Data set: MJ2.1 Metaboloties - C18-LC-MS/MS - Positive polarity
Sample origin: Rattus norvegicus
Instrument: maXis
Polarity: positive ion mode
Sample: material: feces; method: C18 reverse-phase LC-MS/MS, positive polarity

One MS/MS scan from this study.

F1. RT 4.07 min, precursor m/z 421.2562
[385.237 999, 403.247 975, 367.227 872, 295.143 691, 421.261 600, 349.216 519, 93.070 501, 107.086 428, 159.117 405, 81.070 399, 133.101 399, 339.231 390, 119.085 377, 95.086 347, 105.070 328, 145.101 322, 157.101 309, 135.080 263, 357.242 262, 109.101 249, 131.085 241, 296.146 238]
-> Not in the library, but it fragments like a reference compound (CC(CCC(=O)O)C1CCC2C3C(=O)C(O)C4CC(O)CCC4(C)C3CCC12C) offset by +13.9793 = +O -H2. 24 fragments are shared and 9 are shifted. That gives C24H36O6 ([M+H]+). Treat the relationship as a lead only.
Assigned peaks: 81.070 C6H9+; 93.070 C7H9+; 95.086 C7H11+; 105.070 C8H9+; 107.086 C8H11+; 109.101 C8H13+; 119.085 C9H11+; 131.085 C10H11+; 133.101 C10H13+; 135.080 C9H11O+; 145.101 C11H13+; 157.101 C12H13+; 159.117 C12H15+; 339.231 C23H31O2+ (CH6O4 lost); 349.216 C24H29O2+ (H8O4 lost); 357.242 C23H33O3+ (CH2O2 + H2O lost); 367.227 C24H31O3+ (3 H2O lost); 385.237 C24H33O4+ (2 H2O lost); 403.247 C24H35O5+ (H2O lost); 421.261 C24H37O6+ (precursor)
